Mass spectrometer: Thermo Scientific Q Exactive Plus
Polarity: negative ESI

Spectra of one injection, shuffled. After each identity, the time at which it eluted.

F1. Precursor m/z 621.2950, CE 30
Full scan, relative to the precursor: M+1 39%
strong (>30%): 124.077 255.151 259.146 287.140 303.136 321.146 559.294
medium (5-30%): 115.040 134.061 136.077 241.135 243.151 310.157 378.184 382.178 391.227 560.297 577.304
Ion C33H41N4O8-, likely [M-H]- of C33H42N4O8; structure open. Class: Tetrapyrroles and derivatives. tR 11.55 min.
Assigned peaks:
- 115.040 = C5H7O3-
- 124.077 = C7H10NO-
- 134.061 = C8H8NO-
- 136.077 = C8H10NO-
- 241.135 = C15H17N2O-
- 243.151 = C15H19N2O-
- 255.151 = C16H19N2O-
- 259.146 = C15H19N2O2-
- 287.140 = C16H19N2O3-
- 303.136 = C16H19N2O4-
- 310.157 = C20H22O3-•
- 321.146 = C16H21N2O5-
- 382.178 = C21H24N3O4-
- 391.227 = C26H31O3-
- 559.294 = C32H39N4O5- loss of CH2O3
- 577.304 = C32H41N4O6- loss of CO2

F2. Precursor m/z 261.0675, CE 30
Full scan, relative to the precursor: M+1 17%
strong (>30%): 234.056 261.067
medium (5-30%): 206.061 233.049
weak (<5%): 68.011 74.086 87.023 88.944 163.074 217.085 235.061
Ion C16H9N2O2-, likely [M-H]- of C16H10N2O2; structure open. tR 11.45 min.
Assigned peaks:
- 206.061 = C14H8NO- loss of C2HNO
- 234.056 = C15H8NO2- loss of HCN
- 261.067 = C16H9N2O2- (precursor)
Ranked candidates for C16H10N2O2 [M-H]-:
- 0.13 2,3-bis(4-hydroxyphenyl)but-2-enedinitrile, N#CC(=C(C#N)c1ccc(O)cc1)c1ccc(O)cc1
- 0.87 none of these

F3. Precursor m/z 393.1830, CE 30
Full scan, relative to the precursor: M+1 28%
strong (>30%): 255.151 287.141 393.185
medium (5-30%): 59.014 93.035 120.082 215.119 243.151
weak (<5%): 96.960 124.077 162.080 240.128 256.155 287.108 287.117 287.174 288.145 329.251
Formula only (level 4): ion C20H26FN2O5-; adduct uncertain. tR 11.78 min.
Assigned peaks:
- 59.014 = C2H3O2-
- 243.151 = C12H20FN2O2-
- 393.185 = C20H26FN2O5- (precursor)

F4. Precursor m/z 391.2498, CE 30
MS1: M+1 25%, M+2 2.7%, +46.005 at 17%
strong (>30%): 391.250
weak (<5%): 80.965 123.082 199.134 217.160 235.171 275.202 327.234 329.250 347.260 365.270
Ion C23H35O5-, likely [M-H]- of C23H36O5; structure open. tR 11.02 min.
Assigned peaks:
- 123.082 = C8H11O-
- 199.134 = C11H19O3-
- 217.160 = C15H21O-
- 275.202 = C18H27O2-
- 327.234 = C22H31O2- loss of CH2O2 + H2O
- 329.250 = C22H33O2- loss of CH2O3
- 347.260 = C22H35O3- loss of CO2
- 391.250 = C23H35O5- (precursor)
Ranked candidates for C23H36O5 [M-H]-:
- 0.42 CC(CC(=O)O)C1CCC2C3C(=O)CC4CC(O)CCC4(C)C3CC(O)C12C
- 0.11 CC12CCC(=O)CC1CC(O)C1C2CC(O)C2(C)C(CCCC(=O)O)CCC12
- 0.47 none of these

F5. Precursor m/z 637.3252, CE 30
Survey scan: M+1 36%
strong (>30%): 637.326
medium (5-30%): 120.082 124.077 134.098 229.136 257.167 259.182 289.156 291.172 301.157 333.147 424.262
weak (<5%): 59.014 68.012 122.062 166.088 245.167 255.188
Ion C34H45N4O8-, likely [M-H]- of C34H46N4O8; structure open. tR 11.29 min.
Assigned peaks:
- 59.014 = C2H3O2-
- 120.082 = C8H10N-
- 122.062 = C7H8NO-
- 124.077 = C7H10NO-
- 134.098 = C9H12N-
- 166.088 = C9H12NO2-
- 257.167 = C16H21N2O-
- 259.182 = C16H23N2O-
- 289.156 = C16H21N2O3-
- 291.172 = C16H23N2O3-
- 333.147 = C17H21N2O5-
- 637.326 = C34H45N4O8- (precursor)

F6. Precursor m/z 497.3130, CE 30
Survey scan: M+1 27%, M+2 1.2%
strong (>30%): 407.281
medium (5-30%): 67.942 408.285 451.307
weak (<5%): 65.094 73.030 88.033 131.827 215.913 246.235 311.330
The ion is C27H45O8-. tR 11.54 min.
Assigned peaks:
- 407.281 = C24H39O5- loss of C3H6O3
- 451.307 = C26H43O6- loss of CH2O2

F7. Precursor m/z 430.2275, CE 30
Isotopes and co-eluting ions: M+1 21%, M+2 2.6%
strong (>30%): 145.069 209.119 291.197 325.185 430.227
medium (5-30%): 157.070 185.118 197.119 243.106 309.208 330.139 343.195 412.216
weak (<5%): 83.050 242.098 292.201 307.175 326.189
Ion C21H36NO6S-, likely [M-H]- of C21H37NO6S; structure open. tR 11.07 min.
Assigned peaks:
- 83.050 = C5H7O-
- 145.069 = C7H13OS-
- 157.070 = C8H13OS-
- 185.118 = C10H17O3-
- 197.119 = C11H17O3-
- 209.119 = C12H17O3-
- 243.106 = C12H19O3S-
- 291.197 = C18H27O3-
- 309.208 = C18H29O4-
- 325.185 = C18H29O3S-
- 330.139 = C15H24NO5S-
- 343.195 = C18H31O4S- loss of C3H5NO2
- 412.216 = C21H34NO5S- loss of H2O
- 430.227 = C21H36NO6S- (precursor)

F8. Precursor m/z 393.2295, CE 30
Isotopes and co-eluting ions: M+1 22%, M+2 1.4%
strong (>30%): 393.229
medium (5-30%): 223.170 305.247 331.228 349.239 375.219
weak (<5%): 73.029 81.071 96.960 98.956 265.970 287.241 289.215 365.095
Ion C22H33O6-, likely [M-H]- of C22H34O6; structure open. tR 12.17 min.
Assigned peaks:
- 73.029 = C3H5O2-
- 81.071 = C6H9-
- 223.170 = C14H23O2-
- 305.247 = C20H33O2- loss of C2O4
- 331.228 = C21H31O3- loss of CH2O3
- 349.239 = C21H33O4- loss of CO2
- 375.219 = C22H31O5- loss of H2O
- 393.229 = C22H33O6- (precursor)
Ranked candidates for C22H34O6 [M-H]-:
- 0.11 CC(=CCCC(C)CCC(=O)O)CCC=C(CCC=C(C)CC(=O)O)C(=O)O
- 0.89 none of these

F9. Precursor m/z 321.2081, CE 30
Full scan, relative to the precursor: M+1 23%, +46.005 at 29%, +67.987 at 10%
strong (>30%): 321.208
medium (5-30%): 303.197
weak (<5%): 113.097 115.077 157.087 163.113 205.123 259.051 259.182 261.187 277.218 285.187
The ion is C19H29O4-. tR 11.98 min.
Assigned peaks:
- 113.097 = C7H13O-
- 115.077 = C6H11O2-
- 157.087 = C8H13O3-
- 163.113 = C11H15O-
- 205.123 = C13H17O2-
- 261.187 = C17H25O2- loss of C2H4O2
- 277.218 = C18H29O2- loss of CO2
- 303.197 = C19H27O3- loss of H2O
- 321.208 = C19H29O4- (precursor)

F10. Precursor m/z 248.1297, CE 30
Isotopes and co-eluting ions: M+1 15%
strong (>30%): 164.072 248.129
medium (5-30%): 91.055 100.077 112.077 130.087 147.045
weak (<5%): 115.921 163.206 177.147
[M-H]-, C14H19NO3, CCCCC(=O)NC(Cc1ccccc1)C(=O)O, 2-pentanamido-3-phenylpropanoic acid [level 2]. tR 10.80 min.
Assigned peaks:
- 91.055 = C7H7- from *Cc1ccccc1
- 100.077 = C5H10NO- from *NC(=O)CCCC
- 112.077 = C6H10NO-
- 147.045 = C9H7O2- from *C(Cc1ccccc1)C(=O)O
- 164.072 = C9H10NO2- from *NC(Cc1ccccc1)C(=O)O
- 248.129 = C14H18NO3- (precursor)

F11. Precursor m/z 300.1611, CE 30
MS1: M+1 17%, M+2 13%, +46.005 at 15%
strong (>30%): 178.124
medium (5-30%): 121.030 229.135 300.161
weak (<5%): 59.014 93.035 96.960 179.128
Ion C18H22NO3-, likely [M-H]- of C18H23NO3; structure open. Class: Phenols. tR 11.66 min.
Assigned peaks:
- 121.030 = C7H5O2-
- 178.124 = C11H16NO-
- 300.161 = C18H22NO3- (precursor)
Ranked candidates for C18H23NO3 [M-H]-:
- 0.15 N-[(3,4-dihydroxyphenyl)methyl]adamantane-1-carboxamide, O=C(NCc1ccc(O)c(O)c1)C12CC3CC(CC(C3)C1)C2
- 0.12 O=C(CCc1ccc(O)c(O)c1)NC12CC3CC(CC1C3)C2
- 0.73 none of these

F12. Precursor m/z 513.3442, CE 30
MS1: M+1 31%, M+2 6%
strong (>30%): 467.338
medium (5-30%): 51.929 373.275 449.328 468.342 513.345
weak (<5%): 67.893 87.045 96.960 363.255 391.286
The ion is C28H49O8-. tR 11.24 min.
Assigned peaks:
- 449.328 = C27H45O5- loss of CH2O2 + H2O
- 467.338 = C27H47O6- loss of CH2O2
- 513.345 = C28H49O8- (precursor)
